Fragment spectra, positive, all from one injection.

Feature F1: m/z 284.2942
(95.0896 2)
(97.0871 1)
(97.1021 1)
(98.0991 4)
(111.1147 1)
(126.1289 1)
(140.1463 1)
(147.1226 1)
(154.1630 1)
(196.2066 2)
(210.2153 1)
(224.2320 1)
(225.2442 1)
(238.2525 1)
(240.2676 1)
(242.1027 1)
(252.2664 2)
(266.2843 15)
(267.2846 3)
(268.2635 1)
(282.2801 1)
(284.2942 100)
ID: Likely formula C18H37NO ([M+H]+, ion C18H38NO+). Elutes at 8.5 min.
Chance of each structure for C18H37NO [M+H]+: N-octadecylidenehydroxylamine, CCCCCCCCCCCCCCCCCC=NO, p=32% | N-octadecan-2-ylidenehydroxylamine, CCCCCCCCCCCCCCCCC(C)=NO, p=13% | something else, p=55%
Assigned peaks: 97.1021: C7H13+ | 126.1289: C8H16N+ | 196.2066: C13H26N+ (C5H12O lost) | 238.2525: C16H32N+ (C2H6O lost) | 266.2843: C18H36N+ (H2O lost) | 268.2635: C17H34NO+ (CH4 lost) | 284.2942: precursor

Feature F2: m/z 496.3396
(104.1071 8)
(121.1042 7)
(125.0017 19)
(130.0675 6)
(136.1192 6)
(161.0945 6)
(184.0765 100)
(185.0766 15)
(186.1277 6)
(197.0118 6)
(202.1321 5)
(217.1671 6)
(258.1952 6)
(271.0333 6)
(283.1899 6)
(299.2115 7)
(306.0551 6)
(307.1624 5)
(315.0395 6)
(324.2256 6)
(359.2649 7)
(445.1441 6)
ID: The ion is C24H51NO7P+. Likely class: Glycerophospholipids. Elutes at 5.9 min.
Assigned peaks: 104.1071: C5H14NO+ | 184.0765: C12H10NO+ | 186.1277: C13H16N+

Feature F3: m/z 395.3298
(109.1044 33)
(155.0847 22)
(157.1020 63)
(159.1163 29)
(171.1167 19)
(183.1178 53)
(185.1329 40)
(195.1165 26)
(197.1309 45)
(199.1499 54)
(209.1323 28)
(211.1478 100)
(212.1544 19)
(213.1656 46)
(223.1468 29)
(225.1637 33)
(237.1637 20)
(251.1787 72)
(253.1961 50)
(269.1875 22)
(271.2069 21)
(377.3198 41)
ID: The ion is C28H43O+. Likely class: Steroids and steroid derivatives. Elutes at 7.2 min.
Chance of each structure: Cerevisterol, CC(C)C(C)C=CC(C)C1CCC2C3=CC(O)C4(O)CC(O)CCC4(C)C3CCC21C as [M+H-2H2O]+, p=16% | ergosta-5,7,22,24(28)-tetraen-3beta-ol, C=C(C=CC(C)C1CCC2C3=CC=C4CC(O)CCC4(C)C3CCC21C)C(C)C as [M+H]+, p=14% | 2beta,3beta,12alpha-trihydroxyergosta-7,22-diene, CC(C)C(C)C=CC(C)C1CCC2C3=CCC4CC(O)C(O)CC4(C)C3CC(O)C21C as [M+H-2H2O]+, p=6% | something else, p=64%
Assigned peaks: 157.1020: C12H13+ | 171.1167: C13H15+ | 183.1178: C14H15+ | 185.1329: C14H17+ | 199.1499: C15H19+ | 209.1323: C16H17+ | 211.1478: C16H19+ | 213.1656: C16H21+ | 225.1637: C17H21+ | 237.1637: C18H21+ | 253.1961: C19H25+ | 271.2069: C19H27O+ | 377.3198: C28H41+ (H2O lost)

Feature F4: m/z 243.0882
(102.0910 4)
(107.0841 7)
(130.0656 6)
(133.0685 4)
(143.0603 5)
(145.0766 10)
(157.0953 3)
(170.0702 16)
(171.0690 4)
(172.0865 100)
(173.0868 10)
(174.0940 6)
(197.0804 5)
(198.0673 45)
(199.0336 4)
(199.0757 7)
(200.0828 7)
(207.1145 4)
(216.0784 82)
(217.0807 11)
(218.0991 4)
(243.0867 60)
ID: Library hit: lumichrome; C12H10N4O2; [M+H]+; Cc1cc2nc3nc(O)nc(O)c3nc2cc1C. Isomers are not excluded. Compound class: Organoheterocyclic compounds / Pteridines and derivatives. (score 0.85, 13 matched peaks). Elutes at 3.3 min.
Assigned peaks: 130.0656: C9H8N+ | 145.0766: C9H9N2+ (C3H2N2O2 lost) | 198.0673: C11H8N3O+ (CH3NO lost) | 200.0828: C11H10N3O+ (HNCO lost) | 216.0784: C11H10N3O2+ (HCN lost) | 243.0867: precursor

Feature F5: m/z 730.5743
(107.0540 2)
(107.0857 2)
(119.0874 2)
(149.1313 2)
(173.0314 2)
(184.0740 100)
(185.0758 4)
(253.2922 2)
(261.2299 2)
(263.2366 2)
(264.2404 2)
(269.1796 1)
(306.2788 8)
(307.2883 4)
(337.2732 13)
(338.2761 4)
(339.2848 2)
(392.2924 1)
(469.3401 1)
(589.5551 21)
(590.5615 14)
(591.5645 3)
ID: The ion is C41H81NO7P+. Likely class: Glycerophospholipids. Elutes at 7.5 min.
Assigned peaks: 184.0740: C5H15NO4P+ | 306.2788: C20H36NO+ | 337.2732: C21H37O3+ | 589.5551: C39H73O3+

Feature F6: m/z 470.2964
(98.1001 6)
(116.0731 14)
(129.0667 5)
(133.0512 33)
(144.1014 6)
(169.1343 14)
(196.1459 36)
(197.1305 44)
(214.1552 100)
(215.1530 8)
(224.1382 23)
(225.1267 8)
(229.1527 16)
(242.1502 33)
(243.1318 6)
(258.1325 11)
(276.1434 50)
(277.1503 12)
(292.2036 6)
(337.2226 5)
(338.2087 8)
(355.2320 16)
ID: Likely formula C22H39N5O6 ([M+H]+, ion C22H40N5O6+). Elutes at 3.2 min.
Chance of each structure for C22H39N5O6 [M+H]+: Gln-Leu-Leu-Pro, CC(C)CC(NC(=O)C(N)CCC(N)=O)C(=O)NC(CC(C)C)C(=O)N1CCCC1C(=O)O, p=9% | CCC(C)C(NC(=O)C(N)CCC(N)=O)C(=O)NC(CC(C)C)C(=O)N1CCCC1C(=O)O (in silico), p=3% | something else, p=88%
Assigned peaks: 129.0667: C5H9N2O2+ | 169.1343: C9H17N2O+ | 196.1459: C10H18N3O+ | 197.1305: C10H17N2O2+ | 214.1552: C10H20N3O2+ | 242.1502: C11H20N3O3+ | 243.1318: C6H19N4O6+ | 258.1325: C10H18N4O4+• | 277.1503: C10H21N4O5+ | 292.2036: C16H26N3O2+ | 338.2087: C17H28N3O4+

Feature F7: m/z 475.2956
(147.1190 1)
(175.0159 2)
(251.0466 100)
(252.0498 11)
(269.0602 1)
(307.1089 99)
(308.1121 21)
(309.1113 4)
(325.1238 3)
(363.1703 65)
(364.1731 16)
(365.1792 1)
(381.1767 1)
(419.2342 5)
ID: Likely formula C28H43O4P ([M+H]+, ion C28H44O4P+). Likely class: Organic phosphoric acids and derivatives. Elutes at 7.0 min.
Chance of each structure for C28H43O4P [M+H]+: bis(2,4-ditert-butylphenyl) hydrogen phosphate, CC(C)(C)c1ccc(OP(=O)(O)Oc2ccc(C(C)(C)C)cc2C(C)(C)C)c(C(C)(C)C)c1, p=30% | bis(2,6-ditert-butylphenyl) hydrogen phosphate, CC(C)(C)c1cccc(C(C)(C)C)c1OP(=O)(O)Oc1c(C(C)(C)C)cccc1C(C)(C)C, p=7% | CC(C)(C)CC(C)(C)c1ccc(OP(=O)(O)Oc2ccc(C(C)(C)CC(C)(C)C)cc2)cc1, p=4% | bis(3,5-ditert-butylphenyl) hydrogen phosphate, CC(C)(C)c1cc(OP(=O)(O)Oc2cc(C(C)(C)C)cc(C(C)(C)C)c2)cc(C(C)(C)C)c1, p=3% | something else, p=56%
Assigned peaks: 251.0466: C12H12O4P+ | 307.1089: C16H20O4P+ | 419.2342: C24H36O4P+ (C4H8 lost)

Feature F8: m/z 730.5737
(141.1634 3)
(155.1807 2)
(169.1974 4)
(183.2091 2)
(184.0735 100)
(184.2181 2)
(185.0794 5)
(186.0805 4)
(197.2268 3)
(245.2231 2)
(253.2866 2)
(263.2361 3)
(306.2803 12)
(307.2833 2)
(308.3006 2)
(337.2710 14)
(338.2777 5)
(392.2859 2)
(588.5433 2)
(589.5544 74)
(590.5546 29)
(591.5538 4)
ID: The ion is C41H81NO7P+. Likely class: Glycerophospholipids. Elutes at 7.8 min.
Assigned peaks: 184.0735: C5H15NO4P+ | 306.2803: C20H36NO+ | 589.5544: C39H73O3+ | 590.5546: C38H72NO3+

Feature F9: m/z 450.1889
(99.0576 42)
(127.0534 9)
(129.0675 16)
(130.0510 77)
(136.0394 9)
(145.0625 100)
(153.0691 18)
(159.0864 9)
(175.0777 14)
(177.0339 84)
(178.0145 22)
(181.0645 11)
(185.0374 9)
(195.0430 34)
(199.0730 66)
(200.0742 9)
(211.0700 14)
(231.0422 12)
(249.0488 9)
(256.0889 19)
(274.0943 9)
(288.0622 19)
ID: Likely formula C18H31N3O8S ([M+H]+, ion C18H32N3O8S+). Likely class: Carboxylic acids and derivatives. Elutes at 2.8 min.
Assigned peaks: 129.0675: C5H9N2O2+ | 130.0510: C5H8NO3+ | 136.0394: C7H6NO2+ | 145.0625: C5H9N2O3+ | 153.0691: C4H13N2O2S+ | 199.0730: C8H11N2O4+ | 231.0422: C11H7N2O4+ | 256.0889: C11H16N2O3S+• | 274.0943: C11H16NO7+

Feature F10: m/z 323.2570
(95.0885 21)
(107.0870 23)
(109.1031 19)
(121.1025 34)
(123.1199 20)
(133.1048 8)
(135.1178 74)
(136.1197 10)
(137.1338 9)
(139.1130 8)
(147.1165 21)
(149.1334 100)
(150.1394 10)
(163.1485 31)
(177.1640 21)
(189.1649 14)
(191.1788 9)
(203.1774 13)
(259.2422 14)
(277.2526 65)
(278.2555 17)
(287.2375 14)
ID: [M+H]+ of C20H34O3. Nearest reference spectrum Imbricatolic Acid, C=C1CCC2C(C)(C(=O)O)CCCC2(C)C1CCC(C)CCO; the fit is partial, so an isomer is as likely. Class: Lipids and lipid-like molecules > Prenol lipids. Elutes at 5.7 min.
Assigned peaks: 107.0870: C8H11+ | 121.1025: C9H13+ | 135.1178: C10H15+ | 137.1338: C10H17+ | 139.1130: C9H15O+ | 147.1165: C11H15+ | 149.1334: C11H17+ | 163.1485: C12H19+ | 177.1640: C13H21+ | 189.1649: C14H21+ | 259.2422: C19H31+ (CH2O2 + H2O lost) | 277.2526: C19H33O+ (CH2O2 lost) | 287.2375: C20H31O+ (2 H2O lost)

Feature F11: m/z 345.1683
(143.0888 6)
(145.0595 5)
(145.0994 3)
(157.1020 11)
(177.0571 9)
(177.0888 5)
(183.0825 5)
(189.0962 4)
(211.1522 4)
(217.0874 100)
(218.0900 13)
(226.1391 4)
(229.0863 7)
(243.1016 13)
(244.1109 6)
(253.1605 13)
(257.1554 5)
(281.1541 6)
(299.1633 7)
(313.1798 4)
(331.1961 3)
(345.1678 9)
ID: Likely formula C20H24O5 ([M+H]+, ion C20H25O5+). Elutes at 4.5 min.
Chance of each structure for C20H24O5 [M+H]+: CC(C(=O)O)c1ccc2c(c1)C(=O)CC1C(C)(C(=O)O)CCCC21C (in silico), p=19% | CC1(C(=O)O)CCCC2(C)C3=C(CCC12)C(=O)C1=C(CC3)C(=O)OC1, p=5% | something else, p=76%
Assigned peaks: 157.1020: C12H13+ | 183.0825: C13H11O+ | 217.0874: C13H13O3+ | 229.0863: C14H13O3+ | 243.1016: C15H15O3+ | 253.1605: C18H21O+ (C2H4O4 lost) | 257.1554: C17H21O2+ (C3H4O3 lost) | 281.1541: C19H21O2+ (CH2O2 + H2O lost) | 345.1678: precursor

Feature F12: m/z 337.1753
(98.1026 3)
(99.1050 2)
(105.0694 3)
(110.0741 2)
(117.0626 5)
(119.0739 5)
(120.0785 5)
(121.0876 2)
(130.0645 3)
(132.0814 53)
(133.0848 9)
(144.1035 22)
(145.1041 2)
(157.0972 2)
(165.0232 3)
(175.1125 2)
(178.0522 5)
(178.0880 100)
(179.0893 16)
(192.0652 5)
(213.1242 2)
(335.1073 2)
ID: Likely formula C17H24N2O5 ([M+H]+, ion C17H25N2O5+). Likely class: Carboxylic acids and derivatives. Elutes at 2.8 min.
Chance of each structure for C17H24N2O5 [M+H]+: CC(C)CC(NC(=O)C(Cc1ccccc1)NCC(=O)O)C(=O)O, p=49% | CC(C)CC(NC(=O)CNC(Cc1ccccc1)C(=O)O)C(=O)O (in silico), p=5% | something else, p=46%
Assigned peaks: 132.0814: C9H10N+ | 144.1035: C7H14NO2+ | 178.0880: C10H12NO2+ | 192.0652: C10H10NO3+

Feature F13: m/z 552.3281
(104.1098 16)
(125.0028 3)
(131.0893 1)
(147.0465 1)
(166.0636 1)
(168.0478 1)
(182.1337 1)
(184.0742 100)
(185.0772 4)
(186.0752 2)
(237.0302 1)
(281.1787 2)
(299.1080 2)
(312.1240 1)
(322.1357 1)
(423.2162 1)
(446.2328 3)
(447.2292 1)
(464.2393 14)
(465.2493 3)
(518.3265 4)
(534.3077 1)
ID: Likely formula C26H50NO9P ([M+H]+, ion C26H51NO9P+). Likely class: Glycerophospholipids. Elutes at 5.0 min.
Assigned peaks: 184.0742: C5H15NO4P+

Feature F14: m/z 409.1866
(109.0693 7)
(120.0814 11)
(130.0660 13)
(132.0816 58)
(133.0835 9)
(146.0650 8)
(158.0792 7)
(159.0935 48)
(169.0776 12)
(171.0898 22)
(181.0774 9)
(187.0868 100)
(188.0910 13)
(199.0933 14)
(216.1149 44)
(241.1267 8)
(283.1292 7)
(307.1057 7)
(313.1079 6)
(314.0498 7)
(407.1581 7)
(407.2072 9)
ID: The ion is C22H25N4O4+. Likely class: Carboxylic acids and derivatives. Elutes at 3.5 min.
Assigned peaks: 120.0814: C8H10N+ | 130.0660: C9H8N+ | 132.0816: C9H10N+ | 159.0935: C10H11N2+ | 169.0776: C11H9N2+ | 181.0774: C12H9N2+ | 187.0868: C11H11N2O+ | 216.1149: C12H14N3O+

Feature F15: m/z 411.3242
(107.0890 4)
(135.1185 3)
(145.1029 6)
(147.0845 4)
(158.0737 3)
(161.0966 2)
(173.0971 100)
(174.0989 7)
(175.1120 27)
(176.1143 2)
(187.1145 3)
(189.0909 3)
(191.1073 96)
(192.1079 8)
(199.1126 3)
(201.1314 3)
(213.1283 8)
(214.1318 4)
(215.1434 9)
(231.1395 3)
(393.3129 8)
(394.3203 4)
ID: The ion is C28H43O2+. Likely class: Steroids and steroid derivatives. Elutes at 7.8 min.
Assigned peaks: 145.1029: C11H13+ | 173.0971: C12H13O+ | 175.1120: C12H15O+ | 191.1073: C12H15O2+ | 213.1283: C15H17O+ | 215.1434: C15H19O+

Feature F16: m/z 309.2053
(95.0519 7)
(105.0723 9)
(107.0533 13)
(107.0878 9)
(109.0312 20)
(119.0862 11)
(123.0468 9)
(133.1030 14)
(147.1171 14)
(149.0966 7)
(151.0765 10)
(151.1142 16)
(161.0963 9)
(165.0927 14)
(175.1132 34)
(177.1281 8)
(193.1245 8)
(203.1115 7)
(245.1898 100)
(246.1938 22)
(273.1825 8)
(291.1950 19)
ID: The ion is C18H29O4+. Elutes at 5.5 min.
Assigned peaks: 119.0862: C9H11+ | 147.1171: C11H15+ | 149.0966: C10H13O+ | 151.0765: C9H11O2+ | 161.0963: C11H13O+ | 165.0927: C10H13O2+ | 175.1132: C12H15O+ | 177.1281: C12H17O+ | 193.1245: C12H17O2+ | 245.1898: C17H25O+ (CH2O2 + H2O lost) | 291.1950: C18H27O3+ (H2O lost)

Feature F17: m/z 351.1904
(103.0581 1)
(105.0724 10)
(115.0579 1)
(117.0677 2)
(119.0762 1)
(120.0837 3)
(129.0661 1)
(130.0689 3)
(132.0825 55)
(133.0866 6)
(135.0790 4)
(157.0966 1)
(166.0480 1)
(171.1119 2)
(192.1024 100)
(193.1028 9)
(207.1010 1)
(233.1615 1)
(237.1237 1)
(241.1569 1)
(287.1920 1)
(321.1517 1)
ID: Likely formula C18H26N2O5 ([M+H]+, ion C18H27N2O5+). Likely class: Carboxylic acids and derivatives. Elutes at 3.5 min.
Chance of each structure for C18H26N2O5 [M+H]+: CC(C)CC(NC(=O)C(Cc1ccccc1)NCCC(=O)O)C(=O)O, p=37% | something else, p=63%
Assigned peaks: 132.0825: C9H10N+ | 192.1024: C11H14NO2+

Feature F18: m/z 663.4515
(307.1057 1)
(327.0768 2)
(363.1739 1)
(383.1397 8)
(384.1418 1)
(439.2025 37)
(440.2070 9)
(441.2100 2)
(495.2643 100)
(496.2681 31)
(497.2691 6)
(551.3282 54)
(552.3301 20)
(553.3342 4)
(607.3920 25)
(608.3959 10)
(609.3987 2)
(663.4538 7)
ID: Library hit: Tris(2,4-di-tert-butylphenyl)phosphate; C42H63O4P; [M+H]+; C(C)(C)(C)c1ccc(OP(=O)(Oc2ccc(C(C)(C)C)cc2C(C)(C)C)Oc2ccc(C(C)(C)C)cc2C(C)(C)C)c(C(C)(C)C)c1. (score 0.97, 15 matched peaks). Elutes at 10.2 min.
Assigned peaks: 551.3282: C34H48O4P+ | 607.3920: C38H56O4P+ (C4H8 lost) | 663.4538: precursor

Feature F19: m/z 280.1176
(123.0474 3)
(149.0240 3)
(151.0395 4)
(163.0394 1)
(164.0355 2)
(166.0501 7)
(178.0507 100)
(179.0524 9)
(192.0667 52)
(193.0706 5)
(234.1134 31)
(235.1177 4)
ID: Likely formula C14H17NO5 ([M+H]+, ion C14H18NO5+). Elutes at 3.6 min.
Chance of each structure for C14H17NO5 [M+H]+: CC(C)CC(C(=O)O)N1Cc2c(O)cc(O)cc2C1=O (in silico), p=22% | something else, p=78%
Assigned peaks: 166.0501: C8H8NO3+ | 178.0507: C9H8NO3+ | 192.0667: C10H10NO3+ (C4H8O2 lost) | 234.1134: C13H16NO3+ (CH2O2 lost)

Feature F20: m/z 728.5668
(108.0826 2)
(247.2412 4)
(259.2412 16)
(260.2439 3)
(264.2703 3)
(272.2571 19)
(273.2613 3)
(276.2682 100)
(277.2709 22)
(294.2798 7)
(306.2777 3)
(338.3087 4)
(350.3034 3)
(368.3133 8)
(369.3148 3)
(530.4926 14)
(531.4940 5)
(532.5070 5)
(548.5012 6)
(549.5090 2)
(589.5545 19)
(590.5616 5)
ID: [M+H]+ of HexCer 35:2;O3, C41H77NO9. Elutes at 8.8 min.
Assigned peaks: 276.2682: C19H34N+ | 294.2798: C19H36NO+ | 338.3087: C21H40NO2+ | 589.5545: C39H73O3+

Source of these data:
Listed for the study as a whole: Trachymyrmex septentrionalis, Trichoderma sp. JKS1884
Instrument: maXis
Time: day 2
Material: fungus garden
Treatment: Trichoderma sp. JKS1884
Extract: dichloromethane:methanol 2:1
Title: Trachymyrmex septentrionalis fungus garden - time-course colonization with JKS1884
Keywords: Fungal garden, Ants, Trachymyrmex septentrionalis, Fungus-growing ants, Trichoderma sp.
